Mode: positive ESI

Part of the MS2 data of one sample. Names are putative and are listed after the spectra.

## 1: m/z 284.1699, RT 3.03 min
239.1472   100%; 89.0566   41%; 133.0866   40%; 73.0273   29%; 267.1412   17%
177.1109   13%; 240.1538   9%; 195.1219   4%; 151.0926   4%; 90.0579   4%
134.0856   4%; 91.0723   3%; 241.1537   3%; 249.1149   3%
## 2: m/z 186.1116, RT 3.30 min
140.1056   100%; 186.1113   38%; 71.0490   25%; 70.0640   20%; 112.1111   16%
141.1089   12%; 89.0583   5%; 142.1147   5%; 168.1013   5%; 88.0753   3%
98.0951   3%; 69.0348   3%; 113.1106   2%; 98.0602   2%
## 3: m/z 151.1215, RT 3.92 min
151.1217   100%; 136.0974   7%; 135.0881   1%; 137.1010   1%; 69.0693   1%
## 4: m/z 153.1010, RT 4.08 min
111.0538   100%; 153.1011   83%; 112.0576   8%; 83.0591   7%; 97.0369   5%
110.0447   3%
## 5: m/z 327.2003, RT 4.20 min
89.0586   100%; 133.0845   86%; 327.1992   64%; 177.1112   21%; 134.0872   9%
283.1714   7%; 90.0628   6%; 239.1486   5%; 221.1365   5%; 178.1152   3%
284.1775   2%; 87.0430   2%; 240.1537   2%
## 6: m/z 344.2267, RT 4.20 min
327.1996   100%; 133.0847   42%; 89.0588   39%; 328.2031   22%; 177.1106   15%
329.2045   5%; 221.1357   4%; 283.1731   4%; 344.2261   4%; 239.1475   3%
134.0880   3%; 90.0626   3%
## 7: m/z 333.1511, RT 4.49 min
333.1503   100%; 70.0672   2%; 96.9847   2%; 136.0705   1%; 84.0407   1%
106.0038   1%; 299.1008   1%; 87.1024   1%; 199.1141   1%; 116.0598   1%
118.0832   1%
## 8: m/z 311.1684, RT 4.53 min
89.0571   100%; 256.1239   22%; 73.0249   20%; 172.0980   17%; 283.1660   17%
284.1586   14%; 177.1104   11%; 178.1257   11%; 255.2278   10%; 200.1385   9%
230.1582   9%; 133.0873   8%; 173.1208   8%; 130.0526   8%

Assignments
1 (284.1699): Ion formula C11H26NO7+; adduct and structure open.
Fragment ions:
  267.1412 C11H23O7+ (loss of NH3)
  239.1472 C10H23O6+ (loss of CH3NO)
  195.1219 C8H19O5+ (loss of C3H7NO2)
  177.1109 C8H17O4+ (loss of C3H9NO3)
  73.0273 C3H5O2+
2 (186.1116): Ion formula C9H16NO3+; adduct and structure open.
Fragment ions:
  186.1113 C9H16NO3+ precursor
  140.1056 C8H14NO+ (loss of CH2O2)
  112.1111 C7H14N+ (loss of C2H2O3)
  89.0583 C4H9O2+ (loss of C5H7NO)
  71.0490 C4H7O+ (loss of C5H9NO2)
  70.0640 C4H8N+ (loss of C5H8O3)
3 (151.1215): Likely formula C9H14N2 ([M+H]+, ion C9H15N2+). Likely class: Diazines.
Chance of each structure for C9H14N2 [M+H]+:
  2-ethyl-3,5,6-trimethylpyrazine, CCc1nc(C)c(C)nc1C, p=0.15
  3,5-diethyl-2-methylpyrazine, CCc1cnc(C)c(CC)n1, p=0.07
  Diethylmethyl pyrazine, CCc1ncc(C)nc1CC, p=0.06
  2,5-diethyl-3-methylpyrazine, CCc1cnc(CC)c(C)n1, p=0.04
  none of these, p=0.68
Fragment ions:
  151.1217 C9H15N2+ precursor
  136.0974 C8H12N2+•
  69.0693 C5H9+ (loss of C4H6N2)
4 (153.1010): Likely formula C8H12N2O ([M+H]+, ion C8H13N2O+).
Fragment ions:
  153.1011 C8H13N2O+ precursor
  111.0538 C5H7N2O+ (loss of C3H6)
  83.0591 C4H7N2+ (loss of C4H6O)
5 (327.2003): Ion formula C14H31O8+; adduct and structure open. Possibly an in-source product of 6.
Fragment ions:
  327.1992 C14H31O8+ precursor
  283.1714 C12H27O7+ (loss of C2H4O)
  221.1365 C10H21O5+ (loss of C4H10O3)
  177.1112 C8H17O4+ (loss of C6H14O4)
  133.0845 C6H13O3+ (loss of C8H18O5)
  89.0586 C4H9O2+
6 (344.2267): [M+NH4]+ of C14H30O8: heptaethylene glycol, OCCOCCOCCOCCOCCOCCOCCO.
Chance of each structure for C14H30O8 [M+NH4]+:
  heptaethylene glycol, OCCOCCOCCOCCOCCOCCOCCO, p=0.97
  none of these, p=0.03
Fragment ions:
  344.2261 C14H34NO8+ precursor
  327.1996 C14H31O8+ (loss of NH3)
  177.1106 C8H17O4+ (loss of C6H17NO4)
  133.0847 C6H13O3+
  89.0588 C4H9O2+
7 (333.1511): Unassigned.
8 (311.1684): No annotation.
